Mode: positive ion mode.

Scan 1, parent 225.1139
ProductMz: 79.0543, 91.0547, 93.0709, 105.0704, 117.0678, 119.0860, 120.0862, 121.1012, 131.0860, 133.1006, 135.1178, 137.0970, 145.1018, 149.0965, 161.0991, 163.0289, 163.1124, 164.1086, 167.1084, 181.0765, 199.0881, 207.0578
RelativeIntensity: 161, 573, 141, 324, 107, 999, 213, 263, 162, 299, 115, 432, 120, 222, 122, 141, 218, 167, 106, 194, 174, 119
annotation: C6H7+ loss of C6H10O4, C7H7+ loss of C5H10O4, C7H9+ loss of C5H8O4, C8H9+ loss of C4H8O4, -, C9H11+ loss of C3H6O4, -, C9H13+ loss of C3H4O4, C10H11+ loss of C2H6O4, C10H13+ loss of C2H4O4, C10H15+ loss of C2H2O4, C9H13O+ loss of C3H4O3, C11H13+ loss of CH4O4, C10H13O+ loss of C2H4O3, -, -, C11H15O+ loss of CH2O3, -, C10H15O2+ loss of C2H2O2, -, -, -
Annotation: The ion is C12H17O4+. Eluted at 2.8 min.

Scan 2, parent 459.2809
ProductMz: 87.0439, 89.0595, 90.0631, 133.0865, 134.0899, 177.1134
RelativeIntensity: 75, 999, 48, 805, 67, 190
annotation: C4H7O2+, C4H9O2+, -, C6H13O3+, -, C8H17O4+
Annotation: [M+H]+ of C20H42O11. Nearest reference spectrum decaethylene glycol, OCCOCCOCCOCCOCCOCCOCCOCCOCCOCCO; the fit is partial, so an isomer is as likely. Eluted at 2.9 min.

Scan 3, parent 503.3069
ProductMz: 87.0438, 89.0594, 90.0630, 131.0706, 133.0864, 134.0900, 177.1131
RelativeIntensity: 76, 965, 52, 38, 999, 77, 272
annotation: C4H7O2+, C4H9O2+, -, C6H11O3+, C6H13O3+, -, C8H17O4+
Annotation: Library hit: undecaethylene glycol; C22H46O12; [M+H]+; OCCOCCOCCOCCOCCOCCOCCOCCOCCOCCOCCO. Stereochemistry is not determined. (Organic oxygen compounds / Organooxygen compounds). Eluted at 2.9 min.

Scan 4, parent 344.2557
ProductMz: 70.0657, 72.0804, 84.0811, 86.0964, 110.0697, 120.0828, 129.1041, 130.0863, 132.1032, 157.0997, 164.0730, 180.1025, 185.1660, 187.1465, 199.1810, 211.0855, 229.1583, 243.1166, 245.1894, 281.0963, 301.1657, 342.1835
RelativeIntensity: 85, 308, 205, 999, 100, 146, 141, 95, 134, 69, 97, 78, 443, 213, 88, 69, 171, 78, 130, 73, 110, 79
annotation: C4H8N+, C4H10N+, C5H10N+, C5H12N+, -, -, C6H13N2O+, C6H12NO2+, C6H14NO2+, -, -, C10H14NO2+ loss of C7H20N2O2, C10H21N2O+ loss of C7H13NO3, C9H19N2O2+ loss of C8H15NO2, C11H23N2O+ loss of C6H11NO3, -, C16H21O+ loss of CH13N3O3, -, -, -, -, -
Annotation: Ion C17H34N3O4+, likely [M+H]+ of C17H33N3O4; structure open. Eluted at 3.0 min.

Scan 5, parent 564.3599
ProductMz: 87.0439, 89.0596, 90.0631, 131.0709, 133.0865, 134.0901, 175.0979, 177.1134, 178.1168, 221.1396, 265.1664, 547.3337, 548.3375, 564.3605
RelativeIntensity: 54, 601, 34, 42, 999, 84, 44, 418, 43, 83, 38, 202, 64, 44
annotation: C4H7O2+, C4H9O2+, -, C6H11O3+, C6H13O3+, -, C8H15O4+, C8H17O4+, -, C10H21O5+, C12H25O6+, C24H51O13+ loss of NH3, -, C24H54NO13+ (precursor)
Annotation: Putatively dodecaethylene glycol (C24H50O13, [M+NH4]+): OCCOCCOCCOCCOCCOCCOCCOCCOCCOCCOCCOCCO. Compound class: Organic oxygen compounds > Organooxygen compounds. Eluted at 3.0 min.

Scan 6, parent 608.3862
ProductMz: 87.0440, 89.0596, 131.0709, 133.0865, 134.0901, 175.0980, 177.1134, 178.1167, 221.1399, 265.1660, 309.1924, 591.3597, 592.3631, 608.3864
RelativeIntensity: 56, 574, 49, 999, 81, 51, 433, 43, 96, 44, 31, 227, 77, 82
annotation: C4H7O2+, C4H9O2+, -, C6H13O3+, -, -, C8H17O4+, -, C10H21O5+, C12H25O6+, C14H29O7+, -, -, C26H58NO14+ (precursor)
Annotation: [M+NH4]+ of C26H54O14. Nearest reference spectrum HO-PEG13-OH, OCCOCCOCCOCCOCCOCCOCCOCCOCCOCCOCCOCCOCCO; the fit is partial, so an isomer is as likely. Eluted at 3.1 min.

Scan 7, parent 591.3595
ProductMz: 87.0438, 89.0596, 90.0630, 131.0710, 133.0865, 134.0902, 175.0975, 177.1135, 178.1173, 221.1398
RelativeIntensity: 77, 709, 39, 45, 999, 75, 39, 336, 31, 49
annotation: C4H7O2+, C4H9O2+, -, C6H11O3+, C6H13O3+, -, C8H15O4+, C8H17O4+, -, C10H21O5+
Annotation: [M+H]+, C26H54O14, OCCOCCOCCOCCOCCOCCOCCOCCOCCOCCOCCOCCOCCO, HO-PEG13-OH [level 2] Co-elutes with scan 6, which gives this ion as a fragment: possibly formed in the source. Eluted at 3.1 min.

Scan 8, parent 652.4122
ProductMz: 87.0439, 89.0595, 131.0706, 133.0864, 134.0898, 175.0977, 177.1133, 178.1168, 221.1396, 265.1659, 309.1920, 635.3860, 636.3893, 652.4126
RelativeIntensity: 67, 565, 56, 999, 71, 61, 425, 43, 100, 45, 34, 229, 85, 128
annotation: C4H7O2+, C4H9O2+, C6H11O3+, C6H13O3+, -, C8H15O4+, C8H17O4+, -, C10H21O5+, -, C14H29O7+, C28H59O15+ loss of NH3, -, C28H62NO15+ (precursor)
Annotation: Level 3: C28H58O15 | [M+NH4]+ | HO-PEG14-OH or isomer | O(CCOCCOCCOCCOCCOCCO)CCOCCOCCOCCOCCOCCOCCOCCO. Eluted at 3.1 min.

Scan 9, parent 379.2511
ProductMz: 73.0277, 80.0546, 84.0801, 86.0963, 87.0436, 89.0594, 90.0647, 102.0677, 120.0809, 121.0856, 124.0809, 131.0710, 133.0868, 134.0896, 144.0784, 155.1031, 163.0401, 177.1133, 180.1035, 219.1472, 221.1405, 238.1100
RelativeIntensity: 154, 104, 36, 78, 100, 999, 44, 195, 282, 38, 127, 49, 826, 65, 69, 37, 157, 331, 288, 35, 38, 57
annotation: C3H5O2+, -, -, -, C4H7O2+, -, -, -, -, -, -, C6H11O3+, -, -, -, -, C9H7O3+, -, -, -, -, -
Annotation: C22H35O5+ fits the precursor and fragments; [M+H]+ of C22H34O5. Structure not assigned. Eluted at 3.3 min.

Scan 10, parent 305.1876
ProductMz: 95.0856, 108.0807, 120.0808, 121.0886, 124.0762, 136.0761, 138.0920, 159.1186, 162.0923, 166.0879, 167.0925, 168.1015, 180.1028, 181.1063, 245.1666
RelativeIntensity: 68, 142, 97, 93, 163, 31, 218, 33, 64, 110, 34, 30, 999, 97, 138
annotation: C7H11+, C7H10N+ loss of C10H15NO3, C8H10N+ loss of C9H15NO3, -, C7H10NO+ loss of C10H15NO2, -, C8H12NO+ loss of C9H13NO2, -, C10H12NO+ loss of C7H13NO2, C9H12NO2+ loss of C8H13NO, -, -, C10H14NO2+ loss of C7H11NO, -, C15H21N2O+ loss of C2H4O2
Annotation: The ion is C17H25N2O3+. Eluted at 3.3 min.

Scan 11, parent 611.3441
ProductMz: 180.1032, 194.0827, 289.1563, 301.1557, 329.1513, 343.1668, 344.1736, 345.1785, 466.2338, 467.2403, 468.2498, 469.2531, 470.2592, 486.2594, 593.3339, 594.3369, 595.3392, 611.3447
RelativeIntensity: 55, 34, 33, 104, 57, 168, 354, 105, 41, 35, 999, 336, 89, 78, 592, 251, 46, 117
annotation: C10H14NO2+, -, -, C17H21N2O3+, -, -, -, -, C26H32N3O5+ loss of C7H15NO2, -, -, -, -, C26H36N3O6+ loss of C7H11NO, C33H45N4O6+ loss of H2O, -, -, C33H47N4O7+ (precursor)
Annotation: Ion C33H47N4O7+, likely [M+H]+ of C33H46N4O7; structure open. Likely class: Tetrapyrroles and derivatives. Eluted at 3.5 min.
Structure candidates for C33H46N4O7 [M+H]+, most likely first: CCC1C(C=C2NC(Cc3[nH]c(CC4NC(=O)C(C(C)O)=C4C)c(C)c3CCC(=O)O)=C(CCC(=O)O)C2C)NC(=O)C1C 6%; CC=C1C(O)NC(Cc2[nH]c(C=c3[nH]c(=C(O)C4NC(=O)C(C)C4CC)c(C)c3CCC(=O)O)c(CCC(=O)O)c2C)C1C 6%; none of these 88%

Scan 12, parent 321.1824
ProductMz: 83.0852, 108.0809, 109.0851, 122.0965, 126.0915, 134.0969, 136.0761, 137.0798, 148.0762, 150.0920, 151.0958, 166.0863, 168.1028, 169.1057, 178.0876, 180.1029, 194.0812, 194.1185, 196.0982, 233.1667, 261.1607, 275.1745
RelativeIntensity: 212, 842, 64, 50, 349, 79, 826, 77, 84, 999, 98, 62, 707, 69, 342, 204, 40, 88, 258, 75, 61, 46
annotation: C6H11+, C7H10N+, -, C8H12N+ loss of C9H13NO4, C7H12NO+ loss of C10H13NO3, C9H12N+ loss of C8H13NO4, C8H10NO+ loss of C9H15NO3, -, C9H10NO+ loss of C8H15NO3, C9H12NO+ loss of C8H13NO3, -, C9H12NO2+ loss of C8H13NO2, C9H14NO2+ loss of C8H11NO2, -, C10H12NO2+ loss of C7H13NO2, C10H14NO2+ loss of C7H11NO2, C10H12NO3+ loss of C7H13NO, C11H16NO2+ loss of C6H9NO2, C10H14NO3+ loss of C7H11NO, C14H21N2O+ loss of C3H4O3, C15H21N2O2+ loss of C2H4O2, C16H23N2O2+ loss of CH2O2
Annotation: Ion C17H25N2O4+, likely [M+H]+ of C17H24N2O4; structure open. Eluted at 3.5 min.

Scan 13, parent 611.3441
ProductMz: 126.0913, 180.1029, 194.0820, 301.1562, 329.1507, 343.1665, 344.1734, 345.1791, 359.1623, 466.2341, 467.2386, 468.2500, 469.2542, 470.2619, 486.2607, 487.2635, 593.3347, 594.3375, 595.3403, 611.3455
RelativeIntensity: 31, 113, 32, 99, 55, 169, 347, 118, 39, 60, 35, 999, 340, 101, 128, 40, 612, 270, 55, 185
annotation: -, C10H14NO2+, -, -, C18H21N2O4+, -, -, -, -, -, -, -, -, C26H36N3O5+ loss of C7H11NO2, -, -, C33H45N4O6+ loss of H2O, -, -, C33H47N4O7+ (precursor)
Annotation: Ion C33H47N4O7+, likely [M+H]+ of C33H46N4O7; structure open. Likely class: Tetrapyrroles and derivatives. Eluted at 3.5 min.
Structure candidates for C33H46N4O7 [M+H]+, most likely first: CCC1C(C=C2NC(Cc3[nH]c(CC4NC(=O)C(C(C)O)=C4C)c(C)c3CCC(=O)O)=C(CCC(=O)O)C2C)NC(=O)C1C 6%; CC=C1C(O)NC(Cc2[nH]c(C=c3[nH]c(=C(O)C4NC(=O)C(C)C4CC)c(C)c3CCC(=O)O)c(CCC(=O)O)c2C)C1C 6%; none of these 88%

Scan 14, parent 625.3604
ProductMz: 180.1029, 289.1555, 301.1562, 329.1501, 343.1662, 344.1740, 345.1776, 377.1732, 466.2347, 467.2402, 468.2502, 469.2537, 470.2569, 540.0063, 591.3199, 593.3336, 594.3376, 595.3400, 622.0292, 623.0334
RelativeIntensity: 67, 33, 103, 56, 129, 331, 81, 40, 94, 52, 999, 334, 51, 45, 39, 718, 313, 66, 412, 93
annotation: C10H14NO2+, -, -, C18H21N2O4+, C19H23N2O4+, -, -, -, -, C28H35O6+ loss of C6H14N4O, -, -, -, -, -, C33H45N4O6+ loss of CH4O, -, -, -, -
Annotation: Ion C34H49N4O7+, likely [M+H]+ of C34H48N4O7; structure open. Likely class: Tetrapyrroles and derivatives. Eluted at 3.6 min.

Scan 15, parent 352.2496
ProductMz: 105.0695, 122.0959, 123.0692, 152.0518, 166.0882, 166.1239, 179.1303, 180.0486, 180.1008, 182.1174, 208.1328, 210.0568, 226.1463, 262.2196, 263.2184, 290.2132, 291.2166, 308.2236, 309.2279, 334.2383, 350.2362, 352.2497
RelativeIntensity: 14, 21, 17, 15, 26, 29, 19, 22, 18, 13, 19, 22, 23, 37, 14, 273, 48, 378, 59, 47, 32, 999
annotation: -, C8H12N+, -, -, C9H12NO2+ loss of C11H22O2, C10H16NO+ loss of C10H18O3, -, -, C10H14NO2+ loss of C10H20O2, -, C12H18NO2+ loss of C8H16O2, -, C12H20NO3+ loss of C8H14O, C17H28NO+ loss of C3H6O3, -, C18H28NO2+ loss of C2H6O2, -, C18H30NO3+ loss of C2H4O, -, C20H32NO3+ loss of H2O, -, C20H34NO4+ (precursor)
Annotation: The ion is C20H34NO4+. Eluted at 3.7 min.

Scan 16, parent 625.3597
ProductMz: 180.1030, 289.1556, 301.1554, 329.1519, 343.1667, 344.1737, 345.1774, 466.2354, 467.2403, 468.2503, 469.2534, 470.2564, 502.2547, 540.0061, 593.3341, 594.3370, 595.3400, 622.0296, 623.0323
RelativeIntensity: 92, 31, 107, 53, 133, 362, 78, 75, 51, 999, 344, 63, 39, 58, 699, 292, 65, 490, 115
annotation: C10H14NO2+, -, C17H21N2O3+, -, -, -, -, -, C28H35O6+ loss of C6H14N4O, -, -, -, -, -, C33H45N4O6+ loss of CH4O, -, -, -, -
Annotation: Ion C34H49N4O7+, likely [M+H]+ of C34H48N4O7; structure open. Likely class: Tetrapyrroles and derivatives. Eluted at 3.7 min.

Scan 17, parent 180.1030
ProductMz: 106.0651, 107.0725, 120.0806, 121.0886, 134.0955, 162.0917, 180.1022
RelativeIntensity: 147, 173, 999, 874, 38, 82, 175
annotation: C7H8N+ loss of C3H6O2, -, C8H10N+ loss of C2H4O2, -, -, C10H12NO+ loss of H2O, C10H14NO2+ (precursor)
Annotation: The ion is C10H14NO2+. Likely class: Pyridines and derivatives. Eluted at 3.8 min.

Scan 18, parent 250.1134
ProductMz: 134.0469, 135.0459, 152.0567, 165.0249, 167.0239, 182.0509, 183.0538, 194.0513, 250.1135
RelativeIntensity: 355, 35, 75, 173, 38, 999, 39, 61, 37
annotation: C5H4N5+ loss of C6H12S, -, -, C6H5N4S+ loss of C5H11N, -, C6H8N5S+ loss of C5H8, -, C7H8N5S+ loss of C4H8, C11H16N5S+ (precursor)
Annotation: Ion C11H16N5S+, likely [M+H]+ of C11H15N5S; structure open. Likely class: Imidazopyrimidines. Eluted at 3.9 min.
Structure candidates for C11H15N5S [M+H]+, most likely first: N-(3-methylbut-2-enyl)-2-methylsulfanyl-7H-purin-6-amine, CSc1nc(NCC=C(C)C)c2[nH]cnc2n1 34%; none of these 66%

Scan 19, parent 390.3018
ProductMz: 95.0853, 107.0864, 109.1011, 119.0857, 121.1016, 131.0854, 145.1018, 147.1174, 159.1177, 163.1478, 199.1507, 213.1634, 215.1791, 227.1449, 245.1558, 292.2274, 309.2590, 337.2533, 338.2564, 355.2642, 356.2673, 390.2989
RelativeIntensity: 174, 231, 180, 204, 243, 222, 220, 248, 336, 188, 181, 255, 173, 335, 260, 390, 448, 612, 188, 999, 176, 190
annotation: C7H11+, C8H11+, C8H13+, C9H11+, C9H13+, C10H11+, C11H13+, C11H15+, C12H15+, C12H19+, C15H19+ loss of C9H21NO3, C16H21+ loss of C8H19NO3, C16H23+ loss of C8H17NO3, -, C16H21O2+ loss of C8H19NO, C18H30NO2+ loss of C6H10O, C23H33+ loss of CH7NO3, C24H33O+ loss of 2 H2O + NH3, -, C24H35O2+ loss of H2O + NH3, -, C24H40NO3+ (precursor)
Annotation: The ion is C24H40NO3+. Likely class: Steroids and steroid derivatives. Possibly formed in the source. Eluted at 4.0 min.

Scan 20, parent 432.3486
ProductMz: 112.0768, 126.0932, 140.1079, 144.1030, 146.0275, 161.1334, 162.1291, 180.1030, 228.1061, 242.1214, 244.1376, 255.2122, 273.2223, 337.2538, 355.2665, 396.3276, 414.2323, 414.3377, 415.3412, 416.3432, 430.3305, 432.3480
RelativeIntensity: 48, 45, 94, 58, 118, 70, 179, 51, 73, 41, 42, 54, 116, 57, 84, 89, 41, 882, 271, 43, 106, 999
annotation: C6H10NO+, C7H12NO+, C8H14NO+, C7H14NO2+, -, C12H17+, C11H16N+, C10H14NO2+, -, -, -, C19H27+ loss of C8H19NO3, C19H29O+ loss of C8H17NO2, C24H33O+ loss of C3H13NO2, C24H35O2+ loss of C3H11NO, C27H42NO+ loss of 2 H2O, -, C27H44NO2+ loss of H2O, -, -, -, C27H46NO3+ (precursor)
Annotation: Ion C27H46NO3+, likely [M+H]+ of C27H45NO3; structure open. Likely class: Steroids and steroid derivatives. Eluted at 4.0 min.

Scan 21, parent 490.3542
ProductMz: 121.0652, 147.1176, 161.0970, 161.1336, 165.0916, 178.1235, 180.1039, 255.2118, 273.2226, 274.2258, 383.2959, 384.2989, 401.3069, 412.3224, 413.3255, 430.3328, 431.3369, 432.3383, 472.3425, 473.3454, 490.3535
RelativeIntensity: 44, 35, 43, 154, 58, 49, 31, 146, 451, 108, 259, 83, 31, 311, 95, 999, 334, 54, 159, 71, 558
annotation: C8H9O+, -, C11H13O+, C12H17+, C10H13O2+, C11H16NO+, -, C19H27+, C19H29O+, -, C26H39O2+ loss of C3H9NO3, -, -, C27H42NO2+ loss of C2H6O3, -, C27H44NO3+ loss of C2H4O2, -, -, C29H46NO4+ loss of H2O, -, C29H48NO5+ (precursor)
Annotation: Ion C29H48NO5+, likely [M+H]+ of C29H47NO5; structure open. Likely class: Steroids and steroid derivatives. Eluted at 4.0 min.
Structure candidates for C29H47NO5 [M+H]+, most likely first: CC(=O)OC1CC(CO)CNC12OC1CC3C4CCC5CC(O)CCC5(C)C4CCC3(C)C1C2C (in silico) 15%; CC(=O)OC1CCC2(C)C(CCC3C2CCC2(C)C3CC3OC4(NCC(CO)CC4O)C(C)C32)C1 (in silico) 3%; none of these 82%

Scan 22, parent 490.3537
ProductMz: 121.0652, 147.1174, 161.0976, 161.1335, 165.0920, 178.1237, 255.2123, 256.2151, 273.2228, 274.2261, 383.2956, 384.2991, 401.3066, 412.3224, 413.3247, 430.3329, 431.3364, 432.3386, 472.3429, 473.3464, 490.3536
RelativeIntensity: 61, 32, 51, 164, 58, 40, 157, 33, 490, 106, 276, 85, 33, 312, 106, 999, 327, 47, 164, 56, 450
annotation: C8H9O+, -, C11H13O+, C12H17+, C10H13O2+, C11H16NO+, C19H27+, -, C19H29O+, -, C26H39O2+ loss of C3H9NO3, -, -, C27H42NO2+ loss of C2H6O3, -, C27H44NO3+ loss of C2H4O2, -, -, C29H46NO4+ loss of H2O, -, C29H48NO5+ (precursor)
Annotation: Ion C29H48NO5+, likely [M+H]+ of C29H47NO5; structure open. Likely class: Steroids and steroid derivatives. Eluted at 4.0 min.
Structure candidates for C29H47NO5 [M+H]+, most likely first: CC(=O)OC1CC(CO)CNC12OC1CC3C4CCC5CC(O)CCC5(C)C4CCC3(C)C1C2C (in silico) 15%; CC(=O)OC1CCC2(C)C(CCC3C2CCC2(C)C3CC3OC4(NCC(CO)CC4O)C(C)C32)C1 (in silico) 3%; none of these 82%

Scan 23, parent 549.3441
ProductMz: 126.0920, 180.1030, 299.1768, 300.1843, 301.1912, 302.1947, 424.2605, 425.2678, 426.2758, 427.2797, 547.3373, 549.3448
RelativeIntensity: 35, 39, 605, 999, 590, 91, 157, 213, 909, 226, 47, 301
annotation: -, -, C18H23N2O2+, -, C18H25N2O2+, -, -, C27H37O4+ loss of C5H8N4, -, -, -, C32H45N4O4+ (precursor)
Annotation: Ion C32H45N4O4+, likely [M+H]+ of C32H44N4O4; structure open. Likely class: Tetrapyrroles and derivatives. Eluted at 4.0 min.

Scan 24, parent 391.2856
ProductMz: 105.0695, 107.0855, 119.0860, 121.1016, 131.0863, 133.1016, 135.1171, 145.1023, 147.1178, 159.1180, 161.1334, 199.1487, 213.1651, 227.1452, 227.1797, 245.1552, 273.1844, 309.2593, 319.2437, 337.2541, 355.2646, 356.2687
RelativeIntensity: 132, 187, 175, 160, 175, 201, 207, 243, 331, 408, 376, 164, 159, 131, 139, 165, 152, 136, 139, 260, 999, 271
annotation: C8H9+, C8H11+, C9H11+, C9H13+, C10H11+, C10H13+, C10H15+, C11H13+, C11H15+, C12H15+, C12H17+, C15H19+ loss of C9H20O4, C16H21+ loss of C8H18O4, -, C17H23+ loss of C7H16O4, C16H21O2+ loss of C8H18O2, C18H25O2+ loss of C6H14O2, C23H33+ loss of CH6O4, C24H31+ loss of H8O4, C24H33O+ loss of 3 H2O, C24H35O2+ loss of 2 H2O, -
Annotation: cholic acid, CC(CCC(=O)O)C1CCC2C3C(O)CC4CC(O)CCC4(C)C3CC(O)C12C or a close isomer (C24H40O5, [M+H-H2O]+). Eluted at 4.1 min.
Structure candidates, most likely first: 3alpha,12alpha-Dihydroxy-5beta-chol-8-en-24-oic Acid, CC(CCC(=O)O)C1CCC2C3=C(CC(O)C21C)C1(C)CCC(O)CC1CC3 as [M+H]+ 16%; cholic acid, CC(CCC(=O)O)C1CCC2C3C(O)CC4CC(O)CCC4(C)C3CC(O)C12C as [M+H-H2O]+ 10%; avicholic acid, CC(CCC(=O)O)C1C(O)CC2C3C(O)CC4CC(O)CCC4(C)C3CCC21C as [M+H-H2O]+ 3%; none of these 71%

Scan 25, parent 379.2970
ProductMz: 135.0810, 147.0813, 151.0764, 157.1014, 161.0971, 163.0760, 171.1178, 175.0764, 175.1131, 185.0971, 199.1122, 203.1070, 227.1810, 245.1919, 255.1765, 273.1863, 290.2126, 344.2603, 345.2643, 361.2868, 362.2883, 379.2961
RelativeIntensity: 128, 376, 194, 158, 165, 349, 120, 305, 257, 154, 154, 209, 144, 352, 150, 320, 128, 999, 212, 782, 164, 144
annotation: C9H11O+, C10H11O+, C9H11O2+, C12H13+, C11H13O+, C10H11O2+, C13H15+, C11H11O2+, C12H15O+, C13H13O+ loss of C9H26N2O2, C14H15O+ loss of C8H24N2O2, C13H15O2+ loss of C9H24N2O, -, C17H25O+ loss of C5H14N2O2, -, -, C18H28NO2+ loss of C4H11NO, C22H34NO2+ loss of H2O + NH3, -, C22H37N2O2+ loss of H2O, -, C22H39N2O3+ (precursor)
Annotation: Ion C22H39N2O3+, likely [M+H]+ of C22H38N2O3; structure open. Eluted at 4.2 min.

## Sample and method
Organism: Homo sapiens
Instrument: maXis
Preparation in this study: Fecal reference materials analysed by LC-QTOF (maXis) in positive polarity; blanks and pooled QC mix injected between sample batches.
Material: homogenized human fecal material
Method: positive polarity, maXis Q-TOF
Title: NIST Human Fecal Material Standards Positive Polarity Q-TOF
